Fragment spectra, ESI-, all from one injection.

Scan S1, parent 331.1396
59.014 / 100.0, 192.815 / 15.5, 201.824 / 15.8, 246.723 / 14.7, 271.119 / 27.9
Composition C15H23O8-; not identified further. Estimated probability 0.92. Observed at 6.7 min. Collision energy 30.
Peaks: 59.014 C2H3O2- | 271.119 C13H19O6- (loss of C2H4O2)

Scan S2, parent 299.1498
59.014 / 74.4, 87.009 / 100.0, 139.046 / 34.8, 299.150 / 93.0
Composition C15H23O6-; not identified further. Estimated probability 0.93. Observed at 6.7 min. Collision energy 30.
Peaks: 59.014 C2H3O2- | 87.009 C3H3O3- | 299.150 precursor

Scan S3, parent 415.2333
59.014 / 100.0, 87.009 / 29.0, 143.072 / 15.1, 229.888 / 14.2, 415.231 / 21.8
Composition C21H35O8-; not identified further. Estimated probability 0.98. Observed at 6.7 min. Collision energy 30.
Peaks: 59.014 C2H3O2- | 87.009 C3H3O3- | 143.072 C7H11O3- | 415.231 precursor

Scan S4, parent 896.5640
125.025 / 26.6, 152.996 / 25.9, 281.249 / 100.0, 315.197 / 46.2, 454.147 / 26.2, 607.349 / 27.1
No annotation. Observed at 6.7 min. Collision energy 30.

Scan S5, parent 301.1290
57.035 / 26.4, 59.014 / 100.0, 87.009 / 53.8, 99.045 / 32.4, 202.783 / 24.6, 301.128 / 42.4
Composition C14H21O7-; not identified further. Estimated probability 0.98. Observed at 6.7 min. Collision energy 30.
Peaks: 57.035 C3H5O- | 59.014 C2H3O2- | 87.009 C3H3O3- | 99.045 C5H7O2- | 301.128 precursor

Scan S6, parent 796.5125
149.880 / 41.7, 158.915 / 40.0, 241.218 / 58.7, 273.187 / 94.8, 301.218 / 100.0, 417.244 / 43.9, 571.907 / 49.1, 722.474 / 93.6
phosphatidylcholine; PC 15:0_18:5; C41H72NO8P; [M+CH3COO]-. Double-bond positions are not determined. Observed at 6.7 min. Collision energy 30.
Peaks: 241.218 C15H29O2- | 301.218 C20H29O2- | 417.244 C28H33O3-

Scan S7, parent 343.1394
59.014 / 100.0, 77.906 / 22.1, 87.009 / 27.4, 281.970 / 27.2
Composition C16H23O8-; not identified further. Estimated probability 0.91. Observed at 6.7 min. Collision energy 30.
Peaks: 59.014 C2H3O2- | 87.009 C3H3O3-

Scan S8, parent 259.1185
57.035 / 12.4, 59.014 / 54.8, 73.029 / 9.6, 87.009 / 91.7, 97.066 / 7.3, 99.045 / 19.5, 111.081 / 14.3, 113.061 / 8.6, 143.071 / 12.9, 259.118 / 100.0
Composition C12H19O6-; not identified further. Estimated probability 1.00. Observed at 6.7 min. Collision energy 30.
Peaks: 57.035 C3H5O- | 59.014 C2H3O2- | 73.029 C3H5O2- | 87.009 C3H3O3- | 97.066 C6H9O- | 99.045 C5H7O2- | 111.081 C7H11O- | 113.061 C6H9O2- | 143.071 C7H11O3- | 259.118 precursor

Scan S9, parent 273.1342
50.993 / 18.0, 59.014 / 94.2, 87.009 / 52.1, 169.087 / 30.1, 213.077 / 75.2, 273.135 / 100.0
Best ion formula, uncertain: C13H21O6-. Estimated probability 0.53. Observed at 6.7 min. Collision energy 30.
Peaks: 59.014 C2H3O2- | 87.009 C3H3O3- | 169.087 C9H13O3- | 213.077 C10H13O5- (loss of C3H8O) | 273.135 precursor

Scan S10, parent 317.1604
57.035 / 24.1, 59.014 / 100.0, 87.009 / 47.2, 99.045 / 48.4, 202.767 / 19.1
Composition C15H25O7-; not identified further. Estimated probability 0.94. Observed at 6.7 min. Collision energy 30.
Peaks: 57.035 C3H5O- | 59.014 C2H3O2- | 87.009 C3H3O3- | 99.045 C5H7O2-

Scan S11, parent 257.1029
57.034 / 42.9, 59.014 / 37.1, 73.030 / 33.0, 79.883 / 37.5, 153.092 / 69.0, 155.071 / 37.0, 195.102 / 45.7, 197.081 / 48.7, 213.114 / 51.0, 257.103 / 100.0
Composition C12H17O6-; not identified further. Estimated probability 0.99. Observed at 6.7 min. Collision energy 30.
Peaks: 57.034 C3H5O- | 59.014 C2H3O2- | 73.030 C3H5O2- | 153.092 C9H13O2- | 155.071 C8H11O3- | 195.102 C11H15O3- (loss of CH2O3) | 213.114 C11H17O4- (loss of CO2) | 257.103 precursor

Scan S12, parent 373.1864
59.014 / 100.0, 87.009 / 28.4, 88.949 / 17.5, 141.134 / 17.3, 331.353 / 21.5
Composition C18H29O8-; not identified further. Estimated probability 0.90. Observed at 6.7 min. Collision energy 30.
Peaks: 59.014 C2H3O2- | 87.009 C3H3O3-

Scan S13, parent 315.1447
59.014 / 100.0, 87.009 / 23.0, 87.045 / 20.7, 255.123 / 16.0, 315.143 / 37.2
Composition C15H23O7-; not identified further. Estimated probability 0.95. Observed at 6.7 min. Collision energy 30.
Peaks: 59.014 C2H3O2- | 87.009 C3H3O3- | 87.045 C4H7O2- | 255.123 C13H19O5- (loss of C2H4O2) | 315.143 precursor

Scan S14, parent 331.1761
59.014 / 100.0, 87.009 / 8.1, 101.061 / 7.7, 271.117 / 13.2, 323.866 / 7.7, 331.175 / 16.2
Composition C16H27O7-; not identified further. Estimated probability 0.98. Observed at 6.7 min. Collision energy 30.
Peaks: 59.014 C2H3O2- | 87.009 C3H3O3- | 101.061 C5H9O2- | 331.175 precursor

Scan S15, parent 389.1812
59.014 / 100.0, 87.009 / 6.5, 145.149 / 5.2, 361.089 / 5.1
Composition C18H29O9-; not identified further. Estimated probability 0.97. Observed at 6.7 min. Collision energy 30.
Peaks: 59.014 C2H3O2- | 87.009 C3H3O3-

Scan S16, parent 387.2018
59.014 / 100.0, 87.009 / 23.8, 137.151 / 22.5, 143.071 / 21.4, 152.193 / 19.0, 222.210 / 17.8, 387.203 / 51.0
Composition C19H31O8-; not identified further. Estimated probability 0.99. Observed at 6.7 min. Collision energy 30.
Peaks: 59.014 C2H3O2- | 87.009 C3H3O3- | 143.071 C7H11O3- | 387.203 precursor

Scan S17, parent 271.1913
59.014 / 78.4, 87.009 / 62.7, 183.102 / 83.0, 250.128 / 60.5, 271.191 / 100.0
Composition C15H27O4-; not identified further. Estimated probability 0.92. Observed at 6.7 min. Collision energy 30.
Peaks: 59.014 C2H3O2- | 87.009 C3H3O3- | 183.102 C10H15O3- (loss of C5H12O) | 271.191 precursor

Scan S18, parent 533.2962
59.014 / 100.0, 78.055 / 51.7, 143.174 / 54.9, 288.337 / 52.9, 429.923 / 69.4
No confident match or formula. Observed at 6.7 min. Collision energy 30.

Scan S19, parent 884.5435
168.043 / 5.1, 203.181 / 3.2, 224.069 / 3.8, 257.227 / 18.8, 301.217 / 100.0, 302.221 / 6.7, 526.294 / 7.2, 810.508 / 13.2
Lipid: PC 20:5_20:5 (C48H76NO8P, [M+CH3COO]-). Observed at 6.7 min. Collision energy 30.
Peaks: 168.043 C4H11NO4P- | 257.227 C19H29- | 301.217 C20H29O2- | 526.294 C27H45NO7P- | 810.508 C47H73NO8P- (loss of C3H6O2)

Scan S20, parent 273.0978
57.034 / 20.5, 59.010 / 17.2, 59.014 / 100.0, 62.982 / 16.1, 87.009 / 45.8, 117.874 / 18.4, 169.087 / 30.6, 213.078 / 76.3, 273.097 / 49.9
Composition C12H17O7-; not identified further. Estimated probability 0.96. Observed at 6.7 min. Collision energy 30.
Peaks: 57.034 C3H5O- | 59.014 C2H3O2- | 87.009 C3H3O3- | 169.087 C9H13O3- | 213.078 C10H13O5- (loss of C2H4O2) | 273.097 precursor

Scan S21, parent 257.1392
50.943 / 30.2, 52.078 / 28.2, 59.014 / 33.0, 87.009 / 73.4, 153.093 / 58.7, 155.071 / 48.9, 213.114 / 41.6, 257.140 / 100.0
Composition C13H21O5-; not identified further. Estimated probability 0.98. Observed at 6.7 min. Collision energy 30.
Peaks: 59.014 C2H3O2- | 87.009 C3H3O3- | 153.093 C9H13O2- | 155.071 C8H11O3- | 213.114 C11H17O4- (loss of C2H4O) | 257.140 precursor

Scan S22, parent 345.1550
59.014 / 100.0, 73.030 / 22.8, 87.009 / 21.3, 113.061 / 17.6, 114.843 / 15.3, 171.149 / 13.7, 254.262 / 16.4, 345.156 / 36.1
Composition C16H25O8-; not identified further. Estimated probability 0.97. Observed at 6.7 min. Collision energy 30.
Peaks: 59.014 C2H3O2- | 73.030 C3H5O2- | 87.009 C3H3O3- | 113.061 C6H9O2- | 345.156 precursor

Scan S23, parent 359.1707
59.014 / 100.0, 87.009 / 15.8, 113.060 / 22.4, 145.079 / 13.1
Composition C17H27O8-; not identified further. Estimated probability 0.98. Observed at 6.7 min. Collision energy 30.
Peaks: 59.014 C2H3O2- | 87.009 C3H3O3- | 113.060 C6H9O2-

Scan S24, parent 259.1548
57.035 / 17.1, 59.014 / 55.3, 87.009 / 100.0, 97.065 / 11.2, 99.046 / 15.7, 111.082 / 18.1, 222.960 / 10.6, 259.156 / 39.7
Composition C13H23O5-; not identified further. Estimated probability 1.00. Observed at 6.7 min. Collision energy 30.
Peaks: 57.035 C3H5O- | 59.014 C2H3O2- | 87.009 C3H3O3- | 97.065 C6H9O- | 99.046 C5H7O2- | 111.082 C7H11O- | 259.156 precursor

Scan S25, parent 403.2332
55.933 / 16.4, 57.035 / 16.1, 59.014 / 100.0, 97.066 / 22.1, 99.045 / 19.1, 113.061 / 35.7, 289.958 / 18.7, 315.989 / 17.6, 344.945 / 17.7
Composition C20H35O8-; not identified further. Estimated probability 0.99. Observed at 6.7 min. Collision energy 30.
Peaks: 57.035 C3H5O- | 59.014 C2H3O2- | 97.066 C6H9O- | 99.045 C5H7O2- | 113.061 C6H9O2-

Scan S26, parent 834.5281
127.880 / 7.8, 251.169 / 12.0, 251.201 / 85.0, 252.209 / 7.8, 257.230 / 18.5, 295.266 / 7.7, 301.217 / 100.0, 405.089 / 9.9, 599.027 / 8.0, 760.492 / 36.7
Fragments are those of a phosphatidylcholine. Mass fits PC 16:2_20:5, C44H74NO8P, as [M+CH3COO]-. Double-bond positions are not determined. Observed at 6.7 min. Collision energy 30.
Peaks: 251.201 C16H27O2- | 301.217 C20H29O2- | 405.089 C23H18O5P- | 760.492 C43H71NO8P- (loss of C3H6O2)

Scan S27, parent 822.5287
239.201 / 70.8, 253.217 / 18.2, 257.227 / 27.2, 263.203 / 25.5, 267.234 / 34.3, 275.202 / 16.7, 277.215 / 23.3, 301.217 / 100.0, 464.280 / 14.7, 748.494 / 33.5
phosphatidylcholine; PC 15:1_20:5; C43H74NO8P; [M+CH3COO]-. Chain lengths come from the fragments; sn-positions and double-bond positions are open. Observed at 6.7 min. Collision energy 30.
Peaks: 239.201 C15H27O2- | 253.217 C16H29O2- | 257.227 C19H29- | 267.234 C17H31O2- | 275.202 C18H27O2- | 301.217 C20H29O2- | 748.494 C42H71NO8P- (loss of C3H6O2)

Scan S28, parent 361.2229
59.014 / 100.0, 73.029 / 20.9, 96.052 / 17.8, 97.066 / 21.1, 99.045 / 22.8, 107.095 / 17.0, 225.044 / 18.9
Composition C18H33O7-; not identified further. Estimated probability 0.99. Observed at 6.7 min. Collision energy 30.
Peaks: 59.014 C2H3O2- | 73.029 C3H5O2- | 97.066 C6H9O- | 99.045 C5H7O2-

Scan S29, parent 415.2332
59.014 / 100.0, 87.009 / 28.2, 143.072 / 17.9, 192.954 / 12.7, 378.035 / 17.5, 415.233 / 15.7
Composition C21H35O8-; not identified further. Estimated probability 0.92. Observed at 6.8 min. Collision energy 30.
Peaks: 59.014 C2H3O2- | 87.009 C3H3O3- | 143.072 C7H11O3- | 415.233 precursor

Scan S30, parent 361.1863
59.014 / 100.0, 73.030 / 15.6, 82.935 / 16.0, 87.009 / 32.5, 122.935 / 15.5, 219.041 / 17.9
Composition C17H29O8-; not identified further. Estimated probability 0.99. Observed at 6.8 min. Collision energy 30.
Peaks: 59.014 C2H3O2- | 73.030 C3H5O2- | 87.009 C3H3O3-

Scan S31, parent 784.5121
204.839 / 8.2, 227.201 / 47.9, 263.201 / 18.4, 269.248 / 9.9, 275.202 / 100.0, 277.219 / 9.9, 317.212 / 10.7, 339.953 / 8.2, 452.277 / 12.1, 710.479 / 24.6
PC 14:0_18:4, C40H72NO8P, [M+CH3COO]-; phosphatidylcholine by its class-specific fragments. Double-bond positions are not determined. Observed at 6.8 min. Collision energy 30.
Peaks: 227.201 C14H27O2- | 263.201 C17H27O2- | 269.248 C17H33O2- | 275.202 C18H27O2- | 317.212 C20H29O3- | 452.277 C21H43NO7P-

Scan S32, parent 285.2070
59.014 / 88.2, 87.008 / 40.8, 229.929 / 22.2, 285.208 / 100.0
Composition C16H29O4-; not identified further. Estimated probability 0.99. Observed at 6.8 min. Collision energy 30.
Peaks: 59.014 C2H3O2- | 87.008 C3H3O3- | 285.208 precursor

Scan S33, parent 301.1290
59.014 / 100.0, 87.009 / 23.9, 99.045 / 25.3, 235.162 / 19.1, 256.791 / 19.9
Composition C14H21O7-; not identified further. Estimated probability 0.97. Observed at 6.8 min. Collision energy 30.
Peaks: 59.014 C2H3O2- | 87.009 C3H3O3- | 99.045 C5H7O2-

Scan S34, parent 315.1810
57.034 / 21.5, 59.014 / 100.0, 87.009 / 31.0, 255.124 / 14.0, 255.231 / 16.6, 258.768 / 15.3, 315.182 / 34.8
Composition C16H27O6-; not identified further. Estimated probability 0.99. Observed at 6.8 min. Collision energy 30.
Peaks: 57.034 C3H5O- | 59.014 C2H3O2- | 87.009 C3H3O3- | 255.124 C13H19O5- (loss of C3H8O) | 315.182 precursor

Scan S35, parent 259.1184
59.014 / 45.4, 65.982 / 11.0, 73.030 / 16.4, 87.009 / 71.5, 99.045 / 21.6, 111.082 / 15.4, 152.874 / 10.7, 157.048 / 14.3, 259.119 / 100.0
Composition C12H19O6-; not identified further. Estimated probability 1.00. Observed at 6.8 min. Collision energy 30.
Peaks: 59.014 C2H3O2- | 73.030 C3H5O2- | 87.009 C3H3O3- | 99.045 C5H7O2- | 111.082 C7H11O- | 259.119 precursor

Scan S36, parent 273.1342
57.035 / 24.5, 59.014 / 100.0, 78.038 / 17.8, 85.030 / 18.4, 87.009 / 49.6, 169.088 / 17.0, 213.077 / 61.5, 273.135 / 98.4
Composition C13H21O6-; not identified further. Estimated probability 1.00. Observed at 6.8 min. Collision energy 30.
Peaks: 57.035 C3H5O- | 59.014 C2H3O2- | 85.030 C4H5O2- | 87.009 C3H3O3- | 169.088 C9H13O3- | 213.077 C10H13O5- (loss of C3H8O) | 273.135 precursor

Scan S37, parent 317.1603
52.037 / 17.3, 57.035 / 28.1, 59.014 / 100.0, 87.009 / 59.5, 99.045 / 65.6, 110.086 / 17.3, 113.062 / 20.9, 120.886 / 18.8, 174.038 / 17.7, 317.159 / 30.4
Composition C15H25O7-; not identified further. Estimated probability 0.92. Observed at 6.8 min. Collision energy 30.
Peaks: 57.035 C3H5O- | 59.014 C2H3O2- | 87.009 C3H3O3- | 99.045 C5H7O2- | 113.062 C6H9O2- | 317.159 precursor

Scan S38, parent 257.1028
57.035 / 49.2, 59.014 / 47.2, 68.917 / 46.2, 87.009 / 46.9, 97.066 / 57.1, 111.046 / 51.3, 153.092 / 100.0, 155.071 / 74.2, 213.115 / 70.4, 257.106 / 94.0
Composition C12H17O6-; not identified further. Estimated probability 0.99. Observed at 6.8 min. Collision energy 30.
Peaks: 57.035 C3H5O- | 59.014 C2H3O2- | 87.009 C3H3O3- | 97.066 C6H9O- | 111.046 C6H7O2- | 153.092 C9H13O2- | 155.071 C8H11O3-

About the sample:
Sample origin: Caenorhabditis elegans
MS platform: Thermo Orbitrap ID-X Tribrid
Study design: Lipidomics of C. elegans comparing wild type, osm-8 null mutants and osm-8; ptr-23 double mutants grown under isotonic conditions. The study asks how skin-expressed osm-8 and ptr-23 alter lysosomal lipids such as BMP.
Sample metadata: genotype: wild type; medium: NGM plates with OP50, 51 mM NaCl; material: whole worms (day 1 adults); time: day 1 adult; method: negative mode lipidomics, C18
Title: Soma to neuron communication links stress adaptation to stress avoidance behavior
